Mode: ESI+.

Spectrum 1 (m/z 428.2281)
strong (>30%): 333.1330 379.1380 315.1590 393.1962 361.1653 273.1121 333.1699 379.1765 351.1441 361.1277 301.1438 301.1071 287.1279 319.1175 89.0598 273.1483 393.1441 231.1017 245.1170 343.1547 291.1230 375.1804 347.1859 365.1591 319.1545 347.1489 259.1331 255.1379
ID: Ion C21H34NO8+, likely [M+NH4]+ of C21H30O8; structure open. Estimated probability 0.99. Retention time: 447 s.
Peaks:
m/z 375.1804 C21H27O6+ loss of 2 H2O + NH3
m/z 365.1591 C19H25O7+ loss of C2H9NO
m/z 361.1653 C20H25O6+ loss of CH9NO2
m/z 351.1441 C18H23O7+ loss of C3H11NO
m/z 347.1859 C20H27O5+ loss of CH7NO3
m/z 347.1489 C19H23O6+ loss of C2H11NO2
m/z 343.1547 C20H23O5+ loss of CH11NO3
m/z 333.1699 C19H25O5+ loss of C2H9NO3
m/z 333.1330 C18H21O6+ loss of C3H13NO2
m/z 319.1545 C18H23O5+
m/z 315.1590 C19H23O4+
m/z 301.1438 C18H21O4+
m/z 231.1017 C14H15O3+
m/z 89.0598 C4H9O2+

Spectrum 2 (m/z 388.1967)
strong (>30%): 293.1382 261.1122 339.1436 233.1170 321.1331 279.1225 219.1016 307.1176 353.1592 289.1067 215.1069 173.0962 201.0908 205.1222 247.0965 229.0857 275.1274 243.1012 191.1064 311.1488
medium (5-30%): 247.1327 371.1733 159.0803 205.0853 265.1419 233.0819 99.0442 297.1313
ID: Ion C18H30NO8+, likely [M+NH4]+ of C18H26O8; structure open. Estimated probability 0.99. Retention time: 451 s.
Peaks:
m/z 353.1592 C18H25O7+ loss of H2O + NH3
m/z 339.1436 C17H23O7+ loss of CH7NO
m/z 321.1331 C17H21O6+ loss of CH9NO2
m/z 311.1488 C16H23O6+ loss of C2H7NO2
m/z 307.1176 C16H19O6+ loss of C2H11NO2
m/z 293.1382 C16H21O5+ loss of C2H9NO3
m/z 289.1067 C16H17O5+ loss of C2H13NO3
m/z 279.1225 C15H19O5+
m/z 275.1274 C16H19O4+
m/z 261.1122 C15H17O4+
m/z 247.1327 C15H19O3+
m/z 243.1012 C15H15O3+
m/z 205.1222 C13H17O2+
m/z 205.0853 C12H13O3+
m/z 201.0908 C13H13O2+
m/z 191.1064 C12H15O2+
m/z 173.0962 C12H13O+
m/z 159.0803 C11H11O+
m/z 99.0442 C5H7O2+

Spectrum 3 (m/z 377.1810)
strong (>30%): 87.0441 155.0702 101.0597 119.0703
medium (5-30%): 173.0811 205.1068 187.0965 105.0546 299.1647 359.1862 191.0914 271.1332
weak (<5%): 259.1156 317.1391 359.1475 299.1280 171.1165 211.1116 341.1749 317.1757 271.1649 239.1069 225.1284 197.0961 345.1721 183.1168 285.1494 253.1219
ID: Ion C17H29O9+, likely [M+H]+ of C17H28O9; structure open. Likely class: Carboxylic acids and derivatives. Estimated probability 0.99. Retention time: 451 s.
Peaks:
m/z 211.1116 C15H15O+
m/z 205.1068 C9H17O5+
m/z 191.0914 C8H15O5+
m/z 187.0965 C9H15O4+
m/z 173.0811 C8H13O4+
m/z 171.1165 C13H15+
m/z 155.0702 C8H11O3+
m/z 119.0703 C5H11O3+
m/z 105.0546 C4H9O3+
m/z 101.0597 C5H9O2+
m/z 87.0441 C4H7O2+

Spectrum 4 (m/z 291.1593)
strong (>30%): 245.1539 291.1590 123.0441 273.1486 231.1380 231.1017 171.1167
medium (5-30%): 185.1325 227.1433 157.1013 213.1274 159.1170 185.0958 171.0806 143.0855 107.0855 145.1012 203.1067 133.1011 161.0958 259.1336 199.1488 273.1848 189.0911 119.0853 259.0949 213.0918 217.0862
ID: The ion is C17H23O4+. Estimated probability 0.99. Retention time: 453 s.
Peaks:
m/z 291.1590 precursor
m/z 273.1486 C17H21O3+ loss of H2O
m/z 259.1336 C16H19O3+ loss of CH4O
m/z 245.1539 C16H21O2+ loss of CH2O2
m/z 231.1380 C15H19O2+ loss of C2H4O2
m/z 231.1017 C14H15O3+ loss of C3H8O
m/z 227.1433 C16H19O+ loss of CH2O2 + H2O
m/z 217.0862 C13H13O3+ loss of C4H10O
m/z 213.1274 C15H17O+ loss of C2H6O3
m/z 213.0918 C14H13O2+ loss of C3H10O2
m/z 203.1067 C13H15O2+ loss of C4H8O2
m/z 199.1488 C15H19+ loss of C2H4O4
m/z 189.0911 C12H13O2+
m/z 185.1325 C14H17+
m/z 185.0958 C13H13O+
m/z 171.1167 C13H15+
m/z 171.0806 C12H11O+
m/z 161.0958 C11H13O+
m/z 159.1170 C12H15+
m/z 157.1013 C12H13+
m/z 145.1012 C11H13+
m/z 143.0855 C11H11+
m/z 133.1011 C10H13+
m/z 123.0441 C7H7O2+
m/z 119.0853 C9H11+
m/z 107.0855 C8H11+

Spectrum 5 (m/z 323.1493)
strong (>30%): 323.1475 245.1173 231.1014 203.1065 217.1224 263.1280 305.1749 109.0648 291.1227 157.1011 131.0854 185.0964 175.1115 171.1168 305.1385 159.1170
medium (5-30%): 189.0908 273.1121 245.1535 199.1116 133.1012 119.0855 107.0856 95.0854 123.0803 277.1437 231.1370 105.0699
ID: The ion is C17H23O6+. Estimated probability 1.00. Retention time: 458 s.
Peaks:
m/z 323.1475 precursor
m/z 305.1385 C17H21O5+ loss of H2O
m/z 291.1227 C16H19O5+ loss of CH4O
m/z 277.1437 C16H21O4+ loss of CH2O2
m/z 273.1121 C16H17O4+ loss of CH6O2
m/z 263.1280 C15H19O4+ loss of C2H4O2
m/z 245.1535 C16H21O2+ loss of CH2O4
m/z 245.1173 C15H17O3+ loss of C2H6O3
m/z 231.1370 C15H19O2+ loss of C2H4O4
m/z 231.1014 C14H15O3+ loss of C3H8O3
m/z 217.1224 C14H17O2+
m/z 203.1065 C13H15O2+
m/z 199.1116 C14H15O+
m/z 189.0908 C12H13O2+
m/z 185.0964 C13H13O+
m/z 175.1115 C12H15O+
m/z 171.1168 C13H15+
m/z 159.1170 C12H15+
m/z 157.1011 C12H13+
m/z 133.1012 C10H13+
m/z 131.0854 C10H11+
m/z 123.0803 C8H11O+
m/z 119.0855 C9H11+
m/z 109.0648 C7H9O+
m/z 107.0856 C8H11+
m/z 105.0699 C8H9+
m/z 95.0854 C7H11+

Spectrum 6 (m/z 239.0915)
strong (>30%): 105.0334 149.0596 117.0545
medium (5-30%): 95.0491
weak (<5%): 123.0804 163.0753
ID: Ion C12H15O5+, likely [M+H]+ of C12H14O5; structure open. Likely class: Benzene and substituted derivatives. Estimated probability 0.99. Retention time: 458 s.
Peaks:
m/z 149.0596 C9H9O2+ loss of C3H6O3
m/z 117.0545 C5H9O3+
m/z 105.0334 C7H5O+
m/z 95.0491 C6H7O+

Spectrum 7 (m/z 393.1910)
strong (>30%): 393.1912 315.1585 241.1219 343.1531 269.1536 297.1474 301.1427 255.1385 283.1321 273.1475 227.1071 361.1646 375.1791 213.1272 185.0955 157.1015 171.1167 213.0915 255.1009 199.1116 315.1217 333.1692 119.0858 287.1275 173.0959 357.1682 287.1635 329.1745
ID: The ion is C21H29O7+. Estimated probability 1.00. Retention time: 461 s.
Peaks:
m/z 393.1912 precursor
m/z 375.1791 C21H27O6+ loss of H2O
m/z 361.1646 C20H25O6+ loss of CH4O
m/z 343.1531 C20H23O5+ loss of CH6O2
m/z 333.1692 C19H25O5+ loss of C2H4O2
m/z 329.1745 C20H25O4+ loss of CH2O2 + H2O
m/z 315.1585 C19H23O4+ loss of C2H6O3
m/z 315.1217 C18H19O5+ loss of C3H10O2
m/z 301.1427 C18H21O4+ loss of C3H8O3
m/z 287.1635 C18H23O3+
m/z 287.1275 C17H19O4+
m/z 283.1321 C18H19O3+
m/z 273.1475 C17H21O3+
m/z 269.1536 C18H21O2+
m/z 255.1385 C17H19O2+
m/z 241.1219 C16H17O2+
m/z 227.1071 C15H15O2+
m/z 213.1272 C15H17O+
m/z 213.0915 C14H13O2+
m/z 199.1116 C14H15O+
m/z 185.0955 C13H13O+
m/z 173.0959 C12H13O+
m/z 171.1167 C13H15+
m/z 157.1015 C12H13+
m/z 119.0858 C9H11+

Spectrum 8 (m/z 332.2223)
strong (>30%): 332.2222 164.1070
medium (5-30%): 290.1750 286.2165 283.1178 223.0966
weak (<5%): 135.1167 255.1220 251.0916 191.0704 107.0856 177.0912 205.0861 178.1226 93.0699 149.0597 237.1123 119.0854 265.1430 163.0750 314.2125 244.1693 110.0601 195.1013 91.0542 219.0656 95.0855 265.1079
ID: The ion is C20H30NO3+. Estimated probability 1.00. Retention time: 462 s.
Peaks:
m/z 332.2222 precursor
m/z 290.1750 C17H24NO3+ loss of C3H6
m/z 286.2165 C19H28NO+ loss of CH2O2
m/z 244.1693 C16H22NO+ loss of C4H8O2
m/z 205.0861 C12H13O3+
m/z 195.1013 C11H15O3+
m/z 191.0704 C11H11O3+
m/z 178.1226 C11H16NO+
m/z 177.0912 C11H13O2+
m/z 164.1070 C10H14NO+
m/z 163.0750 C10H11O2+
m/z 149.0597 C9H9O2+
m/z 135.1167 C10H15+
m/z 119.0854 C9H11+
m/z 110.0601 C6H8NO+
m/z 107.0856 C8H11+
m/z 95.0855 C7H11+
m/z 93.0699 C7H9+
m/z 91.0542 C7H7+

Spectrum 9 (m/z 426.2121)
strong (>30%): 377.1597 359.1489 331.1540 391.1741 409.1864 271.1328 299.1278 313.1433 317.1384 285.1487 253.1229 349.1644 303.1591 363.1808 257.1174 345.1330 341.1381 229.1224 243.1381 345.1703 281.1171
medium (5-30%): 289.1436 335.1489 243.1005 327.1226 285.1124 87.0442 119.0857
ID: Ion C21H32NO8+, likely [M+NH4]+ of C21H28O8; structure open. Estimated probability 0.95. Retention time: 462 s.
Peaks:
m/z 409.1864 C21H29O8+ loss of NH3
m/z 391.1741 C21H27O7+ loss of H2O + NH3
m/z 377.1597 C20H25O7+ loss of CH7NO
m/z 363.1808 C20H27O6+ loss of CH5NO2
m/z 359.1489 C20H23O6+ loss of CH9NO2
m/z 349.1644 C19H25O6+ loss of C2H7NO2
m/z 345.1703 C20H25O5+ loss of CH7NO3
m/z 345.1330 C19H21O6+ loss of C2H11NO2
m/z 341.1381 C20H21O5+ loss of CH11NO3
m/z 335.1489 C18H23O6+ loss of C3H9NO2
m/z 331.1540 C19H23O5+ loss of C2H9NO3
m/z 327.1226 C19H19O5+ loss of C2H13NO3
m/z 317.1384 C18H21O5+
m/z 313.1433 C19H21O4+
m/z 303.1591 C18H23O4+
m/z 299.1278 C18H19O4+
m/z 289.1436 C17H21O4+
m/z 285.1487 C18H21O3+
m/z 281.1171 C18H17O3+
m/z 243.1381 C16H19O2+
m/z 229.1224 C15H17O2+
m/z 119.0857 C9H11+
m/z 87.0442 C4H7O2+

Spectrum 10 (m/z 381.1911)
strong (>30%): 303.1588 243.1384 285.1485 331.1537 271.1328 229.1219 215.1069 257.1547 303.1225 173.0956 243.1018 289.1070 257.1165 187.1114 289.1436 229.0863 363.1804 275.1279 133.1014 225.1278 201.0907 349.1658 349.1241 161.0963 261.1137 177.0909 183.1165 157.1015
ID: Ion C20H29O7+, likely [M+H]+ of C20H28O7; structure open. Estimated probability 0.92. Retention time: 464 s.
Peaks:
m/z 363.1804 C20H27O6+ loss of H2O
m/z 331.1537 C19H23O5+ loss of CH6O2
m/z 303.1588 C18H23O4+ loss of C2H6O3
m/z 303.1225 C17H19O5+ loss of C3H10O2
m/z 289.1436 C17H21O4+ loss of C3H8O3
m/z 285.1485 C18H21O3+ loss of C2H8O4
m/z 275.1279 C16H19O4+
m/z 271.1328 C17H19O3+
m/z 243.1384 C16H19O2+
m/z 229.1219 C15H17O2+
m/z 215.1069 C14H15O2+
m/z 201.0907 C13H13O2+
m/z 187.1114 C13H15O+
m/z 183.1165 C14H15+
m/z 177.0909 C11H13O2+
m/z 173.0956 C12H13O+
m/z 161.0963 C11H13O+
m/z 157.1015 C12H13+
m/z 133.1014 C10H13+

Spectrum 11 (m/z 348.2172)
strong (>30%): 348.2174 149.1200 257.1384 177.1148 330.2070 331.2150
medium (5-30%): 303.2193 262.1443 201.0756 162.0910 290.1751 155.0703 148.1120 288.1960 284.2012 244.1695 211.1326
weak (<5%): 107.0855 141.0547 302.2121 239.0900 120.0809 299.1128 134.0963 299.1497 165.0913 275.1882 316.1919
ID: The ion is C20H30NO4+. Estimated probability 1.00. Retention time: 465 s.
Peaks:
m/z 348.2174 precursor
m/z 331.2150 C20H29NO3+•
m/z 330.2070 C20H28NO3+ loss of H2O
m/z 303.2193 C19H29NO2+•
m/z 302.2121 C19H28NO2+ loss of CH2O2
m/z 290.1751 C17H24NO3+ loss of C3H6O
m/z 288.1960 C18H26NO2+ loss of C2H4O2
m/z 284.2012 C19H26NO+ loss of CH2O2 + H2O
m/z 262.1443 C15H20NO3+ loss of C5H10O
m/z 244.1695 C16H22NO+
m/z 211.1326 C12H19O3+
m/z 165.0913 C10H13O2+
m/z 162.0910 C10H12NO+
m/z 155.0703 C8H11O3+
m/z 149.1200 C10H15N+•
m/z 148.1120 C10H14N+
m/z 141.0547 C7H9O3+
m/z 134.0963 C9H12N+
m/z 120.0809 C8H10N+
m/z 107.0855 C8H11+

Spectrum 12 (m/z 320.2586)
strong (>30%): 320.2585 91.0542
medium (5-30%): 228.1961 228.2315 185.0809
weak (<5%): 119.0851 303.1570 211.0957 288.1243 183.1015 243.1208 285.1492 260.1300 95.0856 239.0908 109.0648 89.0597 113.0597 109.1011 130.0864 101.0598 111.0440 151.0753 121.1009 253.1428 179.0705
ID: The ion is C20H34NO2+. Estimated probability 1.00. Retention time: 465 s.
Peaks:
m/z 320.2585 precursor
m/z 228.2315 C14H30NO+ loss of C6H4O
m/z 228.1961 C13H26NO2+ loss of C7H8
m/z 119.0851 C9H11+
m/z 91.0542 C7H7+
Candidates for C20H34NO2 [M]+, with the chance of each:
C[N+](C)(CCCCCCCCCCC(=O)O)Cc1ccccc1 (in silico): 20%
something else: 80%

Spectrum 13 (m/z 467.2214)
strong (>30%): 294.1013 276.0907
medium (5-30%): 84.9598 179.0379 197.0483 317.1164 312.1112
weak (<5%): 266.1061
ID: No annotation. Retention time: 468 s.

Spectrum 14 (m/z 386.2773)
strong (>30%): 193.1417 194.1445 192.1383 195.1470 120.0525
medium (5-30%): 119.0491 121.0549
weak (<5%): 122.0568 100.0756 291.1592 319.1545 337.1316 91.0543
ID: No confident match or formula. Retention time: 472 s.

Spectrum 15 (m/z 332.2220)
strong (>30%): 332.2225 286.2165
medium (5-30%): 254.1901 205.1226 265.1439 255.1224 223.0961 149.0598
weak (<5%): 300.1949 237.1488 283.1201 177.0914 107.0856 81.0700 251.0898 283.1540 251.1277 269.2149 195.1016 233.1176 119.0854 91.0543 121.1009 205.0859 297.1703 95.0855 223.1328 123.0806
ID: The ion is C20H30NO3+. Estimated probability 0.99. Retention time: 488 s.
Peaks:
m/z 332.2225 precursor
m/z 300.1949 C19H26NO2+ loss of CH4O
m/z 286.2165 C19H28NO+ loss of CH2O2
m/z 254.1901 C18H24N+ loss of C2H6O3
m/z 237.1488 C14H21O3+ loss of C6H9N
m/z 233.1176 C14H17O3+ loss of C6H13N
m/z 223.1328 C13H19O3+
m/z 205.1226 C13H17O2+
m/z 205.0859 C12H13O3+
m/z 195.1016 C11H15O3+
m/z 177.0914 C11H13O2+
m/z 149.0598 C9H9O2+
m/z 123.0806 C8H11O+
m/z 121.1009 C9H13+
m/z 119.0854 C9H11+
m/z 107.0856 C8H11+
m/z 95.0855 C7H11+
m/z 91.0543 C7H7+
m/z 81.0700 C6H9+

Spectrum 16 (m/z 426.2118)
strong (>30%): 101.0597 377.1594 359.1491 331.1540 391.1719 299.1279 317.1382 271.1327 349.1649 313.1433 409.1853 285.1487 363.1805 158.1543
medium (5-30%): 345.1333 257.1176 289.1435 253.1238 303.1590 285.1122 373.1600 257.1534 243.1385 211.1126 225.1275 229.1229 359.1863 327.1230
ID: The ion is C21H32NO8+. Estimated probability 1.00. Retention time: 488 s.
Peaks:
m/z 409.1853 C21H29O8+ loss of NH3
m/z 377.1594 C20H25O7+ loss of CH7NO
m/z 363.1805 C20H27O6+ loss of CH5NO2
m/z 359.1491 C20H23O6+ loss of CH9NO2
m/z 349.1649 C19H25O6+ loss of C2H7NO2
m/z 345.1333 C19H21O6+ loss of C2H11NO2
m/z 331.1540 C19H23O5+ loss of C2H9NO3
m/z 327.1230 C19H19O5+ loss of C2H13NO3
m/z 317.1382 C18H21O5+
m/z 313.1433 C19H21O4+
m/z 303.1590 C18H23O4+
m/z 299.1279 C18H19O4+
m/z 289.1435 C17H21O4+
m/z 285.1487 C18H21O3+
m/z 257.1534 C17H21O2+
m/z 243.1385 C16H19O2+
m/z 229.1229 C15H17O2+
m/z 225.1275 C16H17O+
m/z 211.1126 C15H15O+
m/z 158.1543 C9H20NO+
m/z 101.0597 C5H9O2+

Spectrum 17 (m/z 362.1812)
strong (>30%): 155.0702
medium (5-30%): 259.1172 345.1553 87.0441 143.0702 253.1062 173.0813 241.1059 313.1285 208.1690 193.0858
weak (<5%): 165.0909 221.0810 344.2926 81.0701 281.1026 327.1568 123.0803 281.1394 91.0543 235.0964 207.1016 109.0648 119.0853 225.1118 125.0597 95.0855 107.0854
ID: Ion C16H28NO8+, likely [M+NH4]+ of C16H24O8; structure open. Estimated probability 0.95. Retention time: 489 s.
Peaks:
m/z 345.1553 C16H25O8+ loss of NH3
m/z 313.1285 C15H21O7+ loss of CH7NO
m/z 281.1026 C14H17O6+ loss of C2H11NO2
m/z 259.1172 C12H19O6+
m/z 253.1062 C13H17O5+
m/z 208.1690 C13H22NO+
m/z 193.0858 C11H13O3+
m/z 173.0813 C8H13O4+
m/z 165.0909 C10H13O2+
m/z 155.0702 C8H11O3+
m/z 143.0702 C7H11O3+
m/z 87.0441 C4H7O2+
m/z 81.0701 C6H9+
Candidates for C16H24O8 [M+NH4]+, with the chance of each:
CC1CC(=O)OC(C)CC(=O)OC(C)CC(=O)OC(C)CC(=O)O1: 53%
something else: 47%

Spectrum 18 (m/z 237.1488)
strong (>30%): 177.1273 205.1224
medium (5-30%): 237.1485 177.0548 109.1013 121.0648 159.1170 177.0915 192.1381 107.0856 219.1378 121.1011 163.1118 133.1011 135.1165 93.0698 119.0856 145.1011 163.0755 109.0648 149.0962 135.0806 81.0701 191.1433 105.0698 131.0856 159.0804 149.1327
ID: Level 3: related to the [M+H]+ ion of Methyl jasmonate, CCC=CCC1C(=O)CCC1CC(=O)OC, with +C (+12.0000 Da). Formula C14H20O3, [M+H]+. The scaffold is a hypothesis. Retention time: 491 s.
Peaks:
m/z 237.1485 precursor
m/z 219.1378 C14H19O2+ loss of H2O
m/z 205.1224 C13H17O2+ loss of CH4O
m/z 177.1273 C12H17O+ loss of C2H4O2
m/z 177.0915 C11H13O2+ loss of C3H8O
m/z 163.1118 C11H15O+ loss of C3H6O2
m/z 163.0755 C10H11O2+ loss of C4H10O
m/z 159.1170 C12H15+ loss of C2H6O3
m/z 149.1327 C11H17+ loss of C3H4O3
m/z 149.0962 C10H13O+ loss of C4H8O2
m/z 145.1011 C11H13+ loss of C3H8O3
m/z 135.1165 C10H15+
m/z 135.0806 C9H11O+
m/z 133.1011 C10H13+
m/z 131.0856 C10H11+
m/z 121.1011 C9H13+
m/z 121.0648 C8H9O+
m/z 119.0856 C9H11+
m/z 109.1013 C8H13+
m/z 109.0648 C7H9O+
m/z 107.0856 C8H11+
m/z 105.0698 C8H9+
m/z 93.0698 C7H9+
m/z 81.0701 C6H9+

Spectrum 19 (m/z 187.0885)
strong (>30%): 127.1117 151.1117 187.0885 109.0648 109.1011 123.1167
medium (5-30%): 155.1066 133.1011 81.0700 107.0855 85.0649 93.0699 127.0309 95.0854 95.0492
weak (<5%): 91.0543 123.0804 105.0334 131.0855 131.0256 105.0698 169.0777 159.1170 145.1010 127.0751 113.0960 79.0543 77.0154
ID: The ion is C10H16ClO+. Estimated probability 0.99. Retention time: 492 s.
Peaks:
m/z 187.0885 precursor
m/z 151.1117 C10H15O+ loss of HCl
m/z 133.1011 C10H13+ loss of H3ClO
m/z 127.1117 C8H15O+ loss of C2HCl
m/z 127.0309 C7H8Cl+ loss of C3H8O
m/z 123.1167 C9H15+ loss of CHClO
m/z 123.0804 C8H11O+ loss of C2H5Cl
m/z 109.1011 C8H13+ loss of C2H3ClO
m/z 109.0648 C7H9O+ loss of C3H7Cl
m/z 107.0855 C8H11+ loss of C2H5ClO
m/z 95.0854 C7H11+ loss of C3H5ClO
m/z 95.0492 C6H7O+ loss of C4H9Cl
m/z 93.0699 C7H9+ loss of C3H7ClO
m/z 91.0543 C7H7+ loss of C3H9ClO
m/z 85.0649 C5H9O+
m/z 81.0700 C6H9+

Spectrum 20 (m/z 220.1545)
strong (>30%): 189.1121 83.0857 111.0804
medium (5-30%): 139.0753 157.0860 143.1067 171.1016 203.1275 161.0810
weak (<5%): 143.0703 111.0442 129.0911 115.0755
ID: Ion C10H22NO4+, likely [M+NH4]+ of C10H18O4; structure open. Estimated probability 0.99. Retention time: 495 s.
Peaks:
m/z 203.1275 C10H19O4+ loss of NH3
m/z 189.1121 C9H17O4+ loss of CH5N
m/z 171.1016 C9H15O3+ loss of CH7NO
m/z 161.0810 C7H13O4+ loss of C3H9N
m/z 157.0860 C8H13O3+ loss of C2H9NO
m/z 143.1067 C8H15O2+ loss of C2H7NO2
m/z 143.0703 C7H11O3+ loss of C3H11NO
m/z 139.0753 C8H11O2+ loss of C2H11NO2
m/z 111.0804 C7H11O+
m/z 83.0857 C6H11+
Candidates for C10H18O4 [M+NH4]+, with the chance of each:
Dimethyl suberate, COC(=O)CCCCCCC(=O)OC: 43%
COC(=O)CCCCCCCC(=O)O: 4%
Sebacic acid, O=C(O)CCCCCCCCC(=O)O: 3%
something else: 50%

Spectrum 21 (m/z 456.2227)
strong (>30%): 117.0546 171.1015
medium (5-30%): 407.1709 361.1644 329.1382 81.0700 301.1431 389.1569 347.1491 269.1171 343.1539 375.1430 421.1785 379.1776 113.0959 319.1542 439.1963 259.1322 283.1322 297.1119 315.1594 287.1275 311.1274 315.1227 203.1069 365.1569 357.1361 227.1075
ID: Ion C22H34NO9+, likely [M+NH4]+ of C22H30O9; structure open. Estimated probability 0.98. Retention time: 496 s.
Peaks:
m/z 439.1963 C22H31O9+ loss of NH3
m/z 407.1709 C21H27O8+ loss of CH7NO
m/z 375.1430 C20H23O7+ loss of C2H11NO2
m/z 361.1644 C20H25O6+ loss of C2H9NO3
m/z 347.1491 C19H23O6+
m/z 343.1539 C20H23O5+
m/z 329.1382 C19H21O5+
m/z 319.1542 C18H23O5+
m/z 315.1594 C19H23O4+
m/z 311.1274 C19H19O4+
m/z 259.1322 C16H19O3+
m/z 227.1075 C15H15O2+
m/z 203.1069 C13H15O2+
m/z 171.1015 C9H15O3+
m/z 117.0546 C5H9O3+
m/z 113.0959 C7H13O+
m/z 81.0700 C6H9+

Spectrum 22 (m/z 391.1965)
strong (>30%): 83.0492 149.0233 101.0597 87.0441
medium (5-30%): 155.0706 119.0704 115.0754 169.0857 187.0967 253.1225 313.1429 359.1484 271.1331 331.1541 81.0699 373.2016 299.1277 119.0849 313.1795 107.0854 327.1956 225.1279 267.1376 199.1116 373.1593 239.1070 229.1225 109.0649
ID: Ion C18H31O9+, likely [M+H]+ of C18H30O9; structure open. Likely class: Carboxylic acids and derivatives. Estimated probability 0.95. Retention time: 497 s.
Peaks:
m/z 271.1331 C17H19O3+
m/z 229.1225 C15H17O2+
m/z 225.1279 C16H17O+
m/z 199.1116 C14H15O+
m/z 187.0967 C9H15O4+
m/z 169.0857 C9H13O3+
m/z 155.0706 C8H11O3+
m/z 149.0233 C8H5O3+
m/z 119.0849 C9H11+
m/z 119.0704 C5H11O3+
m/z 115.0754 C6H11O2+
m/z 109.0649 C7H9O+
m/z 107.0854 C8H11+
m/z 101.0597 C5H9O2+
m/z 87.0441 C4H7O2+
m/z 83.0492 C5H7O+
m/z 81.0699 C6H9+

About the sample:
Source given for the study: environmental samples
Mass spectrometer: Q Exactive
Preparation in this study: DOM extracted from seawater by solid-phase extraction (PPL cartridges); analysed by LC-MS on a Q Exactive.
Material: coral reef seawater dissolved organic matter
Method: Q Exactive LC-MS
Setting: coral reef
Extract: solid-phase extraction (PPL)
Title: DOM - Curacao Coral Reef
Repository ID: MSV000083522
